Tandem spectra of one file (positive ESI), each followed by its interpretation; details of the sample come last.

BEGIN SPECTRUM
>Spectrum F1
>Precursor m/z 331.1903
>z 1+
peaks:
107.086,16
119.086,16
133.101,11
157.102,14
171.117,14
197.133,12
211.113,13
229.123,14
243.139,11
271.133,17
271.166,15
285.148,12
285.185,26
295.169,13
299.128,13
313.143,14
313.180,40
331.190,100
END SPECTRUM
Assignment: Ion formula C20H27O4+; adduct and structure open. Estimated probability 0.99. Retention time: 9.1 min.
Peak assignments: 331.190: precursor | 313.180: C20H25O3+ | 295.169: C20H23O2+ | 285.185: C19H25O2+ | 285.148: C18H21O3+ | 271.133: C17H19O3+ | 243.139: C16H19O2+ | 229.123: C15H17O2+ | 211.113: C15H15O+ | 197.133: C15H17+ | 171.117: C13H15+ | 157.102: C12H13+ | 133.101: C10H13+ | 119.086: C9H11+ | 107.086: C8H11+

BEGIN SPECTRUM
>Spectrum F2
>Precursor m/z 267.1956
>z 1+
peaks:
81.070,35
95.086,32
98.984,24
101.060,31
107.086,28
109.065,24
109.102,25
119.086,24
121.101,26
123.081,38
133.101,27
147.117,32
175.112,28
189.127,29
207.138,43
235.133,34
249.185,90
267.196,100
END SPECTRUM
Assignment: Ion formula C16H27O3+; adduct and structure open. Estimated probability 1.00. Retention time: 9.2 min.
Peak assignments: 267.196: precursor | 249.185: C16H25O2+ | 207.138: C13H19O2+ | 189.127: C13H17O+ | 147.117: C11H15+ | 133.101: C10H13+ | 123.081: C8H11O+ | 121.101: C9H13+ | 119.086: C9H11+ | 109.102: C8H13+ | 109.065: C7H9O+ | 107.086: C8H11+ | 101.060: C5H9O2+ | 95.086: C7H11+ | 81.070: C6H9+

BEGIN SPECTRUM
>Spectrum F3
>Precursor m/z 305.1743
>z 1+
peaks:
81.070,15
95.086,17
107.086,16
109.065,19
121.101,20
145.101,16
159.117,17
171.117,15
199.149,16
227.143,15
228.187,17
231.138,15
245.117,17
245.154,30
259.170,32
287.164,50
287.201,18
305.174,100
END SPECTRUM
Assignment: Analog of parthenolide (C=C1C(=O)OC2C1CCC(C)=CCCC1(C)OC21); mass difference +56.0262, +C3H4O. Likely C18H24O4, observed as [M+H]+. The formula is firmer than the structure. Retention time: 9.1 min.
Peak assignments: 305.174: precursor | 287.164: C18H23O3+ | 259.170: C17H23O2+ | 245.154: C16H21O2+ | 245.117: C15H17O3+ | 231.138: C15H19O2+ | 227.143: C16H19O+ | 171.117: C13H15+ | 159.117: C12H15+ | 145.101: C11H13+ | 121.101: C9H13+ | 109.065: C7H9O+ | 107.086: C8H11+ | 95.086: C7H11+ | 81.070: C6H9+

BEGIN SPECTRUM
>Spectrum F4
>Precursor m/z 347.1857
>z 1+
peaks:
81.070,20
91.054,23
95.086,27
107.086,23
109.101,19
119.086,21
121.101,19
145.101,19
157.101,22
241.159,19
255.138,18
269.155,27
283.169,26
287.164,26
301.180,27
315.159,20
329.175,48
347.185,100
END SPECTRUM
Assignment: Ion formula C20H27O5+; adduct and structure open. Estimated probability 1.00. Retention time: 9.2 min.
Peak assignments: 347.185: precursor | 329.175: C20H25O4+ | 315.159: C19H23O4+ | 301.180: C19H25O3+ | 287.164: C18H23O3+ | 283.169: C19H23O2+ | 269.155: C18H21O2+ | 255.138: C17H19O2+ | 241.159: C17H21O+ | 157.101: C12H13+ | 145.101: C11H13+ | 121.101: C9H13+ | 119.086: C9H11+ | 109.101: C8H13+ | 107.086: C8H11+ | 95.086: C7H11+ | 91.054: C7H7+ | 81.070: C6H9+

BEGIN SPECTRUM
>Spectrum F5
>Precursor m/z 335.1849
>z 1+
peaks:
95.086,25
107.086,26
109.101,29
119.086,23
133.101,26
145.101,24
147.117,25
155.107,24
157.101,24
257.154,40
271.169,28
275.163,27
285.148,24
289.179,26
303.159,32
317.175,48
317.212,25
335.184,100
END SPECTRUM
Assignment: Ion formula C19H27O5+; adduct and structure open. Estimated probability 1.00. Retention time: 9.1 min.
Peak assignments: 335.184: precursor | 317.175: C19H25O4+ | 303.159: C18H23O4+ | 289.179: C18H25O3+ | 285.148: C18H21O3+ | 271.169: C18H23O2+ | 257.154: C17H21O2+ | 157.101: C12H13+ | 155.107: C9H15O2+ | 147.117: C11H15+ | 145.101: C11H13+ | 133.101: C10H13+ | 119.086: C9H11+ | 109.101: C8H13+ | 107.086: C8H11+ | 95.086: C7H11+

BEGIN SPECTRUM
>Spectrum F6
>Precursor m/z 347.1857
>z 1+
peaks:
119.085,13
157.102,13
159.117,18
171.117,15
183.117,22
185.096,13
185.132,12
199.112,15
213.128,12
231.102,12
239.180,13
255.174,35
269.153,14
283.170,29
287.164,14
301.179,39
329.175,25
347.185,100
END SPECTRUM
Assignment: Ion formula C20H27O5+; adduct and structure open. Estimated probability 1.00. Retention time: 9.1 min.
Peak assignments: 347.185: precursor | 329.175: C20H25O4+ | 301.179: C19H25O3+ | 287.164: C18H23O3+ | 283.170: C19H23O2+ | 269.153: C18H21O2+ | 255.174: C18H23O+ | 239.180: C18H23+ | 231.102: C14H15O3+ | 213.128: C15H17O+ | 199.112: C14H15O+ | 185.132: C14H17+ | 185.096: C13H13O+ | 183.117: C14H15+ | 171.117: C13H15+ | 159.117: C12H15+ | 157.102: C12H13+ | 119.085: C9H11+

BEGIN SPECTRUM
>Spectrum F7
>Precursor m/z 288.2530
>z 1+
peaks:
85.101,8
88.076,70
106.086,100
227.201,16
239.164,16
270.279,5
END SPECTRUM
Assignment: Lauryl diethanolamide, CCCCCCCCCCCC(=O)N(CCO)CCO or a close isomer (C16H33NO3, [M+H]+). Class: Fatty Acyls. Estimated probability 0.98. Retention time: 9.1 min.
Candidates for C16H33NO3 [M+H]+, with the chance of each: Lauryl diethanolamide, CCCCCCCCCCCC(=O)N(CCO)CCO 0.11 | none of these 0.89
Peak assignments: 227.201: C14H27O2+ | 106.086: C4H12NO2+ | 88.076: C4H10NO+ | 85.101: C6H13+

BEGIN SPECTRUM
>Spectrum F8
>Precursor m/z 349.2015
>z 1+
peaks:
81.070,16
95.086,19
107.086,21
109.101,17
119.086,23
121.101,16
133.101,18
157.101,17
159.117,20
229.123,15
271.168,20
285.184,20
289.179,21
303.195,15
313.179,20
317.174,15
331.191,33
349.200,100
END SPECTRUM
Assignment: Ion formula C20H29O5+; adduct and structure open. Estimated probability 1.00. Retention time: 9.2 min.
Peak assignments: 349.200: precursor | 331.191: C20H27O4+ | 317.174: C19H25O4+ | 313.179: C20H25O3+ | 303.195: C19H27O3+ | 289.179: C18H25O3+ | 285.184: C19H25O2+ | 229.123: C15H17O2+ | 159.117: C12H15+ | 157.101: C12H13+ | 133.101: C10H13+ | 121.101: C9H13+ | 119.086: C9H11+ | 109.101: C8H13+ | 107.086: C8H11+ | 95.086: C7H11+ | 81.070: C6H9+

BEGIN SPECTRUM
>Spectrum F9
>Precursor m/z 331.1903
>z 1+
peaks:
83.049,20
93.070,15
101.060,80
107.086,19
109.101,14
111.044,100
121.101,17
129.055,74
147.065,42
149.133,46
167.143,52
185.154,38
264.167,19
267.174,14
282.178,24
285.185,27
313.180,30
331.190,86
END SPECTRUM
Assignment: Ion formula C20H27O4+; adduct and structure open. Estimated probability 0.99. Retention time: 9.2 min.
Peak assignments: 331.190: precursor | 313.180: C20H25O3+ | 285.185: C19H25O2+ | 267.174: C19H23O+ | 185.154: C11H21O2+ | 167.143: C11H19O+ | 149.133: C11H17+ | 147.065: C6H11O4+ | 129.055: C6H9O3+ | 121.101: C9H13+ | 111.044: C6H7O2+ | 109.101: C8H13+ | 107.086: C8H11+ | 101.060: C5H9O2+ | 93.070: C7H9+ | 83.049: C5H7O+

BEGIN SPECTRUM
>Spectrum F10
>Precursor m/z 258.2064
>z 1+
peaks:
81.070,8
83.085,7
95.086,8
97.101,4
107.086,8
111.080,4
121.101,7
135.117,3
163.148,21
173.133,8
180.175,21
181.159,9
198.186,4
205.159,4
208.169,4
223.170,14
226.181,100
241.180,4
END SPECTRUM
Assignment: Ion formula C14H28NO3+; adduct and structure open. Class: Fatty Acyls. Estimated probability 1.00. Retention time: 9.2 min.
Peak assignments: 241.180: C14H25O3+ | 226.181: C13H24NO2+ | 223.170: C14H23O2+ | 208.169: C13H22NO+ | 205.159: C14H21O+ | 181.159: C12H21O+ | 180.175: C12H22N+ | 173.133: C13H17+ | 163.148: C12H19+ | 121.101: C9H13+ | 107.086: C8H11+ | 95.086: C7H11+ | 83.085: C6H11+ | 81.070: C6H9+

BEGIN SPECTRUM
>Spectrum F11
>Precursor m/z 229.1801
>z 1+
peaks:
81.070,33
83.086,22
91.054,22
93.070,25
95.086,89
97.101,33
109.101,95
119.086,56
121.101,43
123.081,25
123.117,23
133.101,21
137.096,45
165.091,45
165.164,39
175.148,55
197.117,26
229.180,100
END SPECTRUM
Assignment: Ion formula C13H25O3+; adduct and structure open. Estimated probability 1.00. Retention time: 9.3 min.
Peak assignments: 229.180: precursor | 175.148: C13H19+ | 165.164: C12H21+ | 133.101: C10H13+ | 123.117: C9H15+ | 123.081: C8H11O+ | 121.101: C9H13+ | 119.086: C9H11+ | 109.101: C8H13+ | 97.101: C7H13+ | 95.086: C7H11+ | 93.070: C7H9+ | 91.054: C7H7+ | 83.086: C6H11+ | 81.070: C6H9+

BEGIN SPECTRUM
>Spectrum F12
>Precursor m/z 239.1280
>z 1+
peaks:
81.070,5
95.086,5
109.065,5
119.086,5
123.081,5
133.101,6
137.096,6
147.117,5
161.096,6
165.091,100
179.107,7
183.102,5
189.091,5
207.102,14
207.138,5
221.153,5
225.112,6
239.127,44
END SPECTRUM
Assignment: Ion C13H19O4+, likely [M+H]+ of C13H18O4; structure open. Estimated probability 0.84. Retention time: 9.2 min.
Peak assignments: 239.127: precursor | 225.112: C12H17O4+ | 207.102: C12H15O3+ | 189.091: C12H13O2+ | 183.102: C10H15O3+ | 179.107: C11H15O2+ | 165.091: C10H13O2+ | 161.096: C11H13O+ | 147.117: C11H15+ | 137.096: C9H13O+ | 133.101: C10H13+ | 123.081: C8H11O+ | 119.086: C9H11+ | 109.065: C7H9O+ | 95.086: C7H11+ | 81.070: C6H9+

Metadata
Source given for the study: environmental samples
Mass spectrometer: Q-Exactive
Preparation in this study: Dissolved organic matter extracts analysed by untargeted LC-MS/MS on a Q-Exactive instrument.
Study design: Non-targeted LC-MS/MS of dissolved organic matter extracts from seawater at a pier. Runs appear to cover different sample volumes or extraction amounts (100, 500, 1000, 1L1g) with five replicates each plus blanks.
Method: Q-Exactive LC-MS/MS
Material: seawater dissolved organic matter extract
Dataset: DOM Scripps Pier - 02162016
